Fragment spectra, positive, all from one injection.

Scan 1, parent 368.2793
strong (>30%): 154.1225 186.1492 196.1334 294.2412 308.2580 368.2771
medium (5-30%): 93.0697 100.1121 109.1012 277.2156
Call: Fragments: 308.2580 C19H34NO2+, 196.1334 C11H18NO2+, 186.1492 C10H20NO2+, 154.1225 C9H16NO+. Ion formula C21H38NO4+; adduct and structure open. Estimated probability 0.98. tR 389 s.

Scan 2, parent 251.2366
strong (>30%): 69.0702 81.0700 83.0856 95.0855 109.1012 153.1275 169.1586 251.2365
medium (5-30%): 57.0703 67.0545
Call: Assigned ions: 169.1586 C11H21O+, 153.1275 C10H17O+, 95.0855 C7H11+. Ion formula C17H31O+; adduct and structure open. Likely class: Organooxygen compounds. Estimated probability 1.00. tR 410 s.

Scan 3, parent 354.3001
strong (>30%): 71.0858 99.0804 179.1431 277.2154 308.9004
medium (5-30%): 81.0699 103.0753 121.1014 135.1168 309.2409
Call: Peaks explained: 277.2154 C18H29O2+, 179.1431 C12H19O+. Ion formula C21H40NO3+; adduct and structure open. Estimated probability 0.98. tR 443 s.

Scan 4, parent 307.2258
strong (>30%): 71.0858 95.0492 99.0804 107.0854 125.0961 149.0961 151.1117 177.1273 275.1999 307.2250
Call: Fragment formulas: 151.1117 C10H15O+, 71.0858 C5H11+. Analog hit: FA 18:3;O2 | [M+H-H2O]+ | delta +14.0157 | +CH2. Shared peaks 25, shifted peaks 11. That gives C19H31O3+. The formula is firmer than the structure. tR 360 s.

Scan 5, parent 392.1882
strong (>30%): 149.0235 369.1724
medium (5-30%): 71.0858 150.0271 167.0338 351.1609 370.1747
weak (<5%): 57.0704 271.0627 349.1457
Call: Not annotated. tR 410 s.

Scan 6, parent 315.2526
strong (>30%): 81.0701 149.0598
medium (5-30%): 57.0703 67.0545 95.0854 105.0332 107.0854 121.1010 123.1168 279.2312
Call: Peaks explained: 279.2312 C18H31O2+, 121.1010 C9H13+, 95.0854 C7H11+, 81.0701 C6H9+, 67.0545 C5H7+, 57.0703 C4H9+. C18H34O4, [M+H]+: FA 18:1;O2 or an isomer (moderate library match). Alternative with the same formula: 8-hydroxy-8-(3-octyloxiran-2-yl)octanoic acid. Class: fatty acid. tR 356 s.

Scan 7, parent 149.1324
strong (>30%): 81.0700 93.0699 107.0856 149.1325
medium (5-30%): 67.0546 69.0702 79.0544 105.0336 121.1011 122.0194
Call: Ion formula C11H17+; adduct and structure open. Estimated probability 1.00. tR 342 s.

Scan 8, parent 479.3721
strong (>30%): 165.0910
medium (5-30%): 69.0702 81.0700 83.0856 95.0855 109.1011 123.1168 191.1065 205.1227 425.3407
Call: Fragment formulas: 205.1227 C13H17O2+, 165.0910 C10H13O2+, 81.0700 C6H9+. Ion formula C29H51O5+; adduct and structure open. Estimated probability 0.99. tR 384 s.

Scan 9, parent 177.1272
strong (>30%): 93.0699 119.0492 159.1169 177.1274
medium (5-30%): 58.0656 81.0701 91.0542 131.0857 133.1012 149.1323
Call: Peaks explained: 159.1169 C12H15+, 119.0492 C8H7O+, 93.0699 C7H9+. Ion formula C12H17O+; adduct and structure open. Estimated probability 1.00. tR 342 s.

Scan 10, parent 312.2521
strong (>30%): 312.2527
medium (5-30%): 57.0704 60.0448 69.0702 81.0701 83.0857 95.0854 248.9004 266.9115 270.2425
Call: Main product ions: 270.2425 C16H32NO2+, 69.0702 C5H9+, 60.0448 C2H6NO+. Ion formula C18H34NO3+; adduct and structure open. Estimated probability 0.99. tR 386 s.

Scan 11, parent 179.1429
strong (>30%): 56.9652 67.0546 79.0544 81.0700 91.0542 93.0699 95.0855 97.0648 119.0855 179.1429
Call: Peaks explained: 95.0855 C7H11+, 81.0700 C6H9+, 79.0544 C6H7+, 67.0546 C5H7+. Ion formula C12H19O+; adduct and structure open. May be an in-source fragment. Estimated probability 0.99. tR 387 s.

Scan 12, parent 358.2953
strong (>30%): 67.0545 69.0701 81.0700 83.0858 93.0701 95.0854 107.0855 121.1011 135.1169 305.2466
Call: Assigned ions: 305.2466 C20H33O2+, 121.1011 C9H13+, 95.0854 C7H11+, 81.0700 C6H9+, 69.0701 C5H9+, 67.0545 C5H7+. Ion C20H40NO4+, likely [M+NH4]+ of C20H36O4; structure open. Estimated probability 0.78. tR 372 s.

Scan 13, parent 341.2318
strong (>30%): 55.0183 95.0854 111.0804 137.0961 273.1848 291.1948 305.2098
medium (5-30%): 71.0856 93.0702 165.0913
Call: Peaks explained: 291.1948 C18H27O3+, 273.1848 C18H25O2+, 137.0961 C9H13O+, 111.0804 C7H11O+, 95.0854 C7H11+, 55.0183 C3H3O+. Ion formula C19H33O5+; adduct and structure open. Estimated probability 0.99. tR 358 s.

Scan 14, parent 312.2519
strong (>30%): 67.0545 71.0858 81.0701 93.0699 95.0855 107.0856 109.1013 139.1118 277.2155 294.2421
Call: Fragment formulas: 294.2421 C18H32NO2+, 277.2155 C18H29O2+, 93.0699 C7H9+, 81.0701 C6H9+. Ion formula C18H34NO3+; adduct and structure open. Estimated probability 1.00. tR 337 s.

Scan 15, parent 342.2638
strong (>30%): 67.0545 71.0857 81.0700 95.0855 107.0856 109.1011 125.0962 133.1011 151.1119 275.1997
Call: Assigned ions: 275.1997 C18H27O2+, 151.1119 C10H15O+, 133.1011 C10H13+, 125.0962 C8H13O+. Ion formula C19H36NO4+; adduct and structure open. Estimated probability 0.99. tR 423 s.

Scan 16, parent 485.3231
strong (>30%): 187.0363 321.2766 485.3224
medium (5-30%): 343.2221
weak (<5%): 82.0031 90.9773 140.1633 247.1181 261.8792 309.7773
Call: Ion formula C28H46NaO5+; adduct and structure open. This ion alone may not settle the call. Estimated probability 0.92. tR 429 s.

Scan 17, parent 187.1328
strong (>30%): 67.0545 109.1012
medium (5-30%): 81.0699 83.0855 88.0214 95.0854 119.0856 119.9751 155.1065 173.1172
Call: Fragment formulas: 173.1172 C9H17O3+, 119.0856 C9H11+, 109.1012 C8H13+, 67.0545 C5H7+. Ion C10H19O3+, likely [M+H]+ of C10H18O3; structure open. Estimated probability 0.97. tR 397 s.
Candidates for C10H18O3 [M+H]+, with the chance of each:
Methyl 9-oxononanoate, COC(=O)CCCCCCCC=O 0.26
other 0.74

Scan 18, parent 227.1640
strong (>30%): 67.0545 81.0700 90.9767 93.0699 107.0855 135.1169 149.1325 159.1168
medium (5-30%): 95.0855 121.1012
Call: Peaks explained: 149.1325 C11H17+, 93.0699 C7H9+, 81.0700 C6H9+, 67.0545 C5H7+. Ion C13H23O3+, likely [M+H]+ of C13H22O3; structure open. Likely class: Fatty Acyls. Estimated probability 0.77. tR 396 s.

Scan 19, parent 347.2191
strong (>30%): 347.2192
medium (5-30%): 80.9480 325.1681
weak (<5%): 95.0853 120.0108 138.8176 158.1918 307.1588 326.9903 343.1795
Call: No confident match or formula. tR 366 s.

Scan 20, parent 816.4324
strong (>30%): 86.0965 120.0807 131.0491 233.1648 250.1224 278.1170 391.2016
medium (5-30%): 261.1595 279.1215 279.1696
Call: Peaks explained: 278.1170 C18H16NO2+, 131.0491 C9H7O+. Ion C48H58N5O7+, likely [M+H]+ of C48H57N5O7; structure open. Likely class: Carboxylic acids and derivatives. Estimated probability 0.96. tR 392 s.
Candidates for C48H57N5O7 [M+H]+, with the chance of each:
CC(C)CC(NC(=O)C(Cc1ccccc1)NC(=O)C(CC(C)C)NC(=O)C(Cc1ccccc1)NC(=O)C=Cc1ccccc1)C(=O)NC(Cc1ccccc1)C(=O)O (in silico) 0.18
other 0.82

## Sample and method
Species: Mus musculus
MS platform: Q Exactive
Preparation in this study: Mouse feces extracts analysed by C18 reversed-phase UHPLC on a Thermo Q Exactive, positive polarity LC-MS/MS.
Study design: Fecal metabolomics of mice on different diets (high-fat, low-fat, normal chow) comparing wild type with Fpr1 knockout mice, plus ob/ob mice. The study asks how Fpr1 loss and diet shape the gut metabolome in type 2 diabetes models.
This injection: medium: high-fat diet; material: feces
Project: SEED - Fpr1
Tags: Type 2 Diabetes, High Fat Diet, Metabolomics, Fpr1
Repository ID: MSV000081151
